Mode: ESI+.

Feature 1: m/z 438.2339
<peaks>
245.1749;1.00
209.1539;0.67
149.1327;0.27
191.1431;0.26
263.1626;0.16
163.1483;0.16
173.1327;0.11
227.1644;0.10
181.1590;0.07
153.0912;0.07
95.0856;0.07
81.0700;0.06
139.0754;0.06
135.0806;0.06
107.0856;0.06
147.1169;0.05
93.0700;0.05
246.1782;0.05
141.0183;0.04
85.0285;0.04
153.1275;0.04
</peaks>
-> C19H36NO10+; most likely C19H32O10 as [M+NH4]+. No structure assigned. Observed at 3.7 min.
Annotated peaks: 245.1749 = C13H25O4+ (loss of C6H11NO6) | 227.1644 = C13H23O3+ | 209.1539 = C13H21O2+ | 191.1431 = C13H19O+ | 181.1590 = C12H21O+ | 173.1327 = C13H17+ | 163.1483 = C12H19+ | 153.1275 = C10H17O+ | 153.0912 = C9H13O2+ | 149.1327 = C11H17+ | 147.1169 = C11H15+ | 141.0183 = C6H5O4+ | 139.0754 = C8H11O2+ | 135.0806 = C9H11O+ | 107.0856 = C8H11+ | 95.0856 = C7H11+ | 93.0700 = C7H9+ | 85.0285 = C4H5O2+ | 81.0700 = C6H9+

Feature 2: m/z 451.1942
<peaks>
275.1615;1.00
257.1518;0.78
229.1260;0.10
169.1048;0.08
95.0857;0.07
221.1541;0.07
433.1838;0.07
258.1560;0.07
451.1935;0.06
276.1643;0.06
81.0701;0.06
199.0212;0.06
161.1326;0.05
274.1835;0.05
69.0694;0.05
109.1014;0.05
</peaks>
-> C21H32NaO9+; most likely C21H32O9 as [M+Na]+. No structure assigned. Observed at 3.5 min.
Annotated peaks: 451.1935 = C21H32NaO9+ (precursor) | 433.1838 = C21H30NaO8+ (loss of H2O) | 275.1615 = C15H24NaO3+ (loss of C6H8O6) | 257.1518 = C15H22NaO2+ (loss of C6H10O7) | 221.1541 = C14H21O2+ | 199.0212 = C6H8NaO6+ | 161.1326 = C12H17+ | 109.1014 = C8H13+ | 95.0857 = C7H11+ | 81.0701 = C6H9+ | 69.0694 = C5H9+

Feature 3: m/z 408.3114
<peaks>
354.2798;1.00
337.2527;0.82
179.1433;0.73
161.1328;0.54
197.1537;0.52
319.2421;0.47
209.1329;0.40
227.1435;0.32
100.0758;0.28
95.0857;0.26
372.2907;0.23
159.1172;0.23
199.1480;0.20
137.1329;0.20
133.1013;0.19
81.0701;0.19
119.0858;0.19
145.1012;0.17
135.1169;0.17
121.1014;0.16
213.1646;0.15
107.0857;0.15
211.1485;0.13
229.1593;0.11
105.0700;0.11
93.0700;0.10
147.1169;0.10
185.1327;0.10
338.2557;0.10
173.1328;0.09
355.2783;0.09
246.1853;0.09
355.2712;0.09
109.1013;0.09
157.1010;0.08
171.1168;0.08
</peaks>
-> Composition C24H42NO4+; not identified further. Likely class: Steroids and steroid derivatives. Observed at 3.5 min.
Annotated peaks: 372.2907 = C24H38NO2+ (loss of 2 H2O) | 354.2798 = C24H36NO+ (loss of 3 H2O) | 337.2527 = C24H33O+ (loss of H9NO3) | 319.2421 = C24H31+ (loss of H11NO4) | 246.1853 = C16H24NO+ (loss of C8H18O3) | 213.1646 = C16H21+ (loss of C8H21NO4) | 211.1485 = C16H19+ (loss of C8H23NO4) | 209.1329 = C16H17+ (loss of C8H25NO4) | 199.1480 = C15H19+ | 197.1537 = C12H21O2+ | 185.1327 = C14H17+ | 179.1433 = C12H19O+ | 173.1328 = C13H17+ | 171.1168 = C13H15+ | 161.1328 = C12H17+ | 159.1172 = C12H15+ | 157.1010 = C12H13+ | 147.1169 = C11H15+ | 145.1012 = C11H13+ | 137.1329 = C10H17+ | 135.1169 = C10H15+ | 133.1013 = C10H13+ | 121.1014 = C9H13+ | 119.0858 = C9H11+ | 109.1013 = C8H13+ | 107.0857 = C8H11+ | 105.0700 = C8H9+ | 100.0758 = C5H10NO+ | 95.0857 = C7H11+ | 93.0700 = C7H9+ | 81.0701 = C6H9+

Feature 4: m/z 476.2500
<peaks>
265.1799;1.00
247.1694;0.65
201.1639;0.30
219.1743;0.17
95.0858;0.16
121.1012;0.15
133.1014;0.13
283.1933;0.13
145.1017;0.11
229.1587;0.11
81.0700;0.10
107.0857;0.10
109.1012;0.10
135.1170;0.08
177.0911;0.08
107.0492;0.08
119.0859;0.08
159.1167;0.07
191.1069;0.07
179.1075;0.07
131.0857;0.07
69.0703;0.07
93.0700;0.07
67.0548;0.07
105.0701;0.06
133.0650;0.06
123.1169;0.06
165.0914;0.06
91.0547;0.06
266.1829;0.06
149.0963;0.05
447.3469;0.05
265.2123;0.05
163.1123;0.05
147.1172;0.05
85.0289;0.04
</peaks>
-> C22H38NO10+; most likely C22H34O10 as [M+NH4]+. No structure assigned. Observed at 4.2 min.
Annotated peaks: 283.1933 = C19H25NO+• | 265.1799 = C16H25O3+ | 247.1694 = C16H23O2+ | 229.1587 = C16H21O+ | 219.1743 = C15H23O+ | 201.1639 = C15H21+ | 191.1069 = C12H15O2+ | 179.1075 = C11H15O2+ | 177.0911 = C11H13O2+ | 165.0914 = C10H13O2+ | 163.1123 = C11H15O+ | 159.1167 = C12H15+ | 149.0963 = C10H13O+ | 147.1172 = C11H15+ | 145.1017 = C11H13+ | 135.1170 = C10H15+ | 133.1014 = C10H13+ | 133.0650 = C9H9O+ | 131.0857 = C10H11+ | 123.1169 = C9H15+ | 121.1012 = C9H13+ | 119.0859 = C9H11+ | 109.1012 = C8H13+ | 107.0857 = C8H11+ | 107.0492 = C7H7O+ | 105.0701 = C8H9+ | 95.0858 = C7H11+ | 93.0700 = C7H9+ | 91.0547 = C7H7+ | 85.0289 = C4H5O2+ | 81.0700 = C6H9+ | 69.0703 = C5H9+ | 67.0548 = C5H7+

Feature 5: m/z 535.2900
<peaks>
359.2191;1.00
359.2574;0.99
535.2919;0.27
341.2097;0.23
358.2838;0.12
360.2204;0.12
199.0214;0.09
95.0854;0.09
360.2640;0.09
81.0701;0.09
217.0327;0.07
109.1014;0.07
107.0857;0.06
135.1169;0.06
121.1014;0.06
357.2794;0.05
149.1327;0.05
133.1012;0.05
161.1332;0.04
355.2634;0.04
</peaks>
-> C27H44NaO9+; most likely C27H44O9 as [M+Na]+. No structure assigned. Observed at 3.8 min.
Annotated peaks: 535.2919 = C27H44NaO9+ (precursor) | 359.2574 = C21H36NaO3+ (loss of C6H8O6) | 359.2191 = C20H32NaO4+ (loss of C7H12O5) | 357.2794 = C24H37O2+ (loss of C3H7NaO7) | 355.2634 = C24H35O2+ (loss of C3H9NaO7) | 341.2097 = C20H30NaO3+ (loss of C7H14O6) | 217.0327 = C6H10NaO7+ | 199.0214 = C6H8NaO6+ | 161.1332 = C12H17+ | 149.1327 = C11H17+ | 135.1169 = C10H15+ | 133.1012 = C10H13+ | 121.1014 = C9H13+ | 109.1014 = C8H13+ | 107.0857 = C8H11+ | 95.0854 = C7H11+ | 81.0701 = C6H9+

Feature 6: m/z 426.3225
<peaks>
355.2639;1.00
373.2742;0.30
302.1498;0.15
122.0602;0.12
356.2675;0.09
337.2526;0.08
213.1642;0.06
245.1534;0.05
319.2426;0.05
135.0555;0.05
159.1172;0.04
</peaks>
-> Formula C24H40O5, ion [M+NH4]+. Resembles cholic acid (CC(CCC(=O)O)C1CCC2C3C(O)CC4CC(O)CCC4(C)C3CC(O)C12C) but not peak for peak; possibly an isomer. Belongs to Steroids and steroid derivatives. Observed at 4.3 min.
Annotated peaks: 373.2742 = C24H37O3+ (loss of 2 H2O + NH3) | 355.2639 = C24H35O2+ (loss of H9NO3) | 337.2526 = C24H33O+ (loss of H11NO4) | 213.1642 = C16H21+ | 159.1172 = C12H15+

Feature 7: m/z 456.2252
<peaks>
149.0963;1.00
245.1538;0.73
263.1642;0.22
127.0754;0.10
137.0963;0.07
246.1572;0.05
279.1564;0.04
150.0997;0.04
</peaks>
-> C22H34NO9+; most likely C22H30O9 as [M+NH4]+. No structure assigned. Likely class: Organooxygen compounds. Observed at 3.3 min.
Annotated peaks: 263.1642 = C16H23O3+ (loss of C6H11NO6) | 245.1538 = C16H21O2+ | 149.0963 = C10H13O+ | 137.0963 = C9H13O+ | 127.0754 = C7H11O2+

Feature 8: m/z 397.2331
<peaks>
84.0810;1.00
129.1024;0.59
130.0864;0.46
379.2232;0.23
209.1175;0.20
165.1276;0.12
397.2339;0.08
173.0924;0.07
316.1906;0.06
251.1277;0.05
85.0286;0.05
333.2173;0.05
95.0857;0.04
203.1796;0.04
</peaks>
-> C20H33N2O6+; most likely C20H32N2O6 as [M+H]+. No structure assigned. Observed at 3.5 min.
Annotated peaks: 397.2339 = C20H33N2O6+ (precursor) | 379.2232 = C20H31N2O5+ (loss of H2O) | 333.2173 = C19H29N2O3+ (loss of CH2O2 + H2O) | 316.1906 = C19H26NO3+ (loss of CH7NO3) | 251.1277 = C14H19O4+ (loss of C6H14N2O2) | 209.1175 = C12H17O3+ (loss of C8H16N2O3) | 203.1796 = C15H23+ (loss of C5H10N2O6) | 173.0924 = C7H13N2O3+ | 165.1276 = C11H17O+ | 130.0864 = C6H12NO2+ | 129.1024 = C6H13N2O+ | 95.0857 = C7H11+ | 85.0286 = C4H5O2+ | 84.0810 = C5H10N+

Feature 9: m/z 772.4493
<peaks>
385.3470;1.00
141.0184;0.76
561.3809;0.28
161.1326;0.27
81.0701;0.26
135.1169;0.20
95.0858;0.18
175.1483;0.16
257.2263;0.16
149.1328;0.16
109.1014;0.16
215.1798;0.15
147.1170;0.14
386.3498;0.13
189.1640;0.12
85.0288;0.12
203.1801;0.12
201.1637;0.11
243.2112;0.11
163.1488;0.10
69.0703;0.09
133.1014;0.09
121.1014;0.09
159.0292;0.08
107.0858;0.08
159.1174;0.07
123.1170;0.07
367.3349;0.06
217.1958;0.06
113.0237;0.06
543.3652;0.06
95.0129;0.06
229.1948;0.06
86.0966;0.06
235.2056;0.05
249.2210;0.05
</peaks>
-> C39H66NO14+; most likely C39H62O14 as [M+NH4]+. No structure assigned. Observed at 4.4 min.
Annotated peaks: 561.3809 = C33H53O7+ | 385.3470 = C27H45O+ | 367.3349 = C27H43+ | 257.2263 = C19H29+ | 249.2210 = C17H29O+ | 243.2112 = C18H27+ | 235.2056 = C16H27O+ | 229.1948 = C17H25+ | 217.1958 = C16H25+ | 215.1798 = C16H23+ | 203.1801 = C15H23+ | 201.1637 = C15H21+ | 189.1640 = C14H21+ | 175.1483 = C13H19+ | 163.1488 = C12H19+ | 161.1326 = C12H17+ | 159.1174 = C12H15+ | 159.0292 = C6H7O5+ | 149.1328 = C11H17+ | 147.1170 = C11H15+ | 141.0184 = C6H5O4+ | 135.1169 = C10H15+ | 133.1014 = C10H13+ | 123.1170 = C9H15+ | 121.1014 = C9H13+ | 113.0237 = C5H5O3+ | 109.1014 = C8H13+ | 107.0858 = C8H11+ | 95.0858 = C7H11+ | 95.0129 = C5H3O2+ | 85.0288 = C4H5O2+ | 81.0701 = C6H9+ | 69.0703 = C5H9+

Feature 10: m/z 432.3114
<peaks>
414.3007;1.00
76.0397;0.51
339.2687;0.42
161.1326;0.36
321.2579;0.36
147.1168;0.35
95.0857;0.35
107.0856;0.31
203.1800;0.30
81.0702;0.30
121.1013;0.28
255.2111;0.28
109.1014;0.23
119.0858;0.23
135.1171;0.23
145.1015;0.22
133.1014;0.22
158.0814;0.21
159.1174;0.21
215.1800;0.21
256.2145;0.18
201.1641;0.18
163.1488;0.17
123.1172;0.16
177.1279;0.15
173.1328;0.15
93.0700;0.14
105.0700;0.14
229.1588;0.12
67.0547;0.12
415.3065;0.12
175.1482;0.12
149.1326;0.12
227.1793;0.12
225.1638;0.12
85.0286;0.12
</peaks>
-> Composition C26H42NO4+; not identified further. Likely class: Steroids and steroid derivatives. Observed at 4.0 min.
Annotated peaks: 414.3007 = C26H40NO3+ (loss of H2O) | 339.2687 = C24H35O+ (loss of C2H7NO3) | 321.2579 = C24H33+ (loss of C2H9NO4) | 255.2111 = C19H27+ (loss of C7H15NO4) | 229.1588 = C16H21O+ | 227.1793 = C17H23+ | 225.1638 = C17H21+ | 215.1800 = C16H23+ | 203.1800 = C15H23+ | 201.1641 = C15H21+ | 177.1279 = C12H17O+ | 175.1482 = C13H19+ | 173.1328 = C13H17+ | 163.1488 = C12H19+ | 161.1326 = C12H17+ | 159.1174 = C12H15+ | 158.0814 = C7H12NO3+ | 149.1326 = C11H17+ | 147.1168 = C11H15+ | 145.1015 = C11H13+ | 135.1171 = C10H15+ | 133.1014 = C10H13+ | 123.1172 = C9H15+ | 121.1013 = C9H13+ | 119.0858 = C9H11+ | 109.1014 = C8H13+ | 107.0856 = C8H11+ | 105.0700 = C8H9+ | 95.0857 = C7H11+ | 93.0700 = C7H9+ | 85.0286 = C4H5O2+ | 81.0702 = C6H9+ | 76.0397 = C2H6NO2+ | 67.0547 = C5H7+

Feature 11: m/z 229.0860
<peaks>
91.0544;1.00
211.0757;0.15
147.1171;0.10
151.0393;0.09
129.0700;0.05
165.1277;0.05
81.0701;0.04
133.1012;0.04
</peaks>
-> Composition C14H13O3+; not identified further. Observed at 3.5 min.
Annotated peaks: 211.0757 = C14H11O2+ (loss of H2O) | 151.0393 = C8H7O3+ (loss of C6H6) | 129.0700 = C10H9+ (loss of C4H4O3) | 91.0544 = C7H7+ (loss of C7H6O3) | 81.0701 = C6H9+ (loss of C8H4O3)

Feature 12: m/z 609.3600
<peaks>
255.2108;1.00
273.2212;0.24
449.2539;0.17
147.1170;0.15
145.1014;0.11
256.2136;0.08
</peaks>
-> C33H53O10+; most likely C33H52O10 as [M+H]+. No structure assigned. Likely class: Steroids and steroid derivatives. Observed at 4.8 min.
Annotated peaks: 449.2539 = C25H37O7+ (loss of C8H16O3) | 273.2212 = C19H29O+ | 255.2108 = C19H27+ | 147.1170 = C11H15+ | 145.1014 = C11H13+

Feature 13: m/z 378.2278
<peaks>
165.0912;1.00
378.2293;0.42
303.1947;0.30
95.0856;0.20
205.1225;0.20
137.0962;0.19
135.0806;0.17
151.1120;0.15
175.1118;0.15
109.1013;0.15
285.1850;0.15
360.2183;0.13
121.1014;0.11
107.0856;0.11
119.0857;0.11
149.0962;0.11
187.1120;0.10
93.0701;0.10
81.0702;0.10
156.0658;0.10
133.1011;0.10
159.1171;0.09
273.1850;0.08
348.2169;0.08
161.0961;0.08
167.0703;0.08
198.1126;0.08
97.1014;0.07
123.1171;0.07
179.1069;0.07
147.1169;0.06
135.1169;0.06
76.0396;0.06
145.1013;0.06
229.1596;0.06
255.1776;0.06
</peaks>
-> C21H32NO5+; most likely C21H31NO5 as [M+H]+. No structure assigned. Likely class: Carboxylic acids and derivatives. Observed at 3.4 min.
Annotated peaks: 378.2293 = C21H32NO5+ (precursor) | 360.2183 = C21H30NO4+ (loss of H2O) | 348.2169 = C20H30NO4+ (loss of CH2O) | 303.1947 = C19H27O3+ (loss of C2H5NO2) | 285.1850 = C19H25O2+ (loss of C2H7NO3) | 273.1850 = C18H25O2+ (loss of C3H7NO3) | 229.1596 = C16H21O+ (loss of C5H11NO4) | 205.1225 = C13H17O2+ (loss of C8H15NO3) | 198.1126 = C10H16NO3+ (loss of C11H16O2) | 187.1120 = C13H15O+ (loss of C8H17NO4) | 179.1069 = C11H15O2+ (loss of C10H17NO3) | 175.1118 = C12H15O+ | 167.0703 = C9H11O3+ | 165.0912 = C10H13O2+ | 161.0961 = C11H13O+ | 159.1171 = C12H15+ | 156.0658 = C7H10NO3+ | 151.1120 = C10H15O+ | 149.0962 = C10H13O+ | 147.1169 = C11H15+ | 145.1013 = C11H13+ | 137.0962 = C9H13O+ | 135.1169 = C10H15+ | 135.0806 = C9H11O+ | 133.1011 = C10H13+ | 123.1171 = C9H15+ | 121.1014 = C9H13+ | 119.0857 = C9H11+ | 109.1013 = C8H13+ | 107.0856 = C8H11+ | 97.1014 = C7H13+ | 95.0856 = C7H11+ | 93.0701 = C7H9+ | 81.0702 = C6H9+ | 76.0396 = C2H6NO2+
Candidates for C21H31NO5 [M+H]+, with the chance of each: Cc1c(C)c2c(c(C)c1O)CCC(C)(CCCC(C)C(=O)NCC(=O)O)O2 (in silico), p=13% | other, p=87%

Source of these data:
Sample origin: Homo sapiens
Instrument: Q Exactive
Preparation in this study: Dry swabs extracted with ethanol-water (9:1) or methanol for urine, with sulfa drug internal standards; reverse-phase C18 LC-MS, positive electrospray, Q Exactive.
Sample metadata: method: C18 positive ESI, Q Exactive; clinical group: healthy; material: urine; extract: methanol
Project: Amerindians UrbanizationGradient
Tags: feces, urine, skin, urban
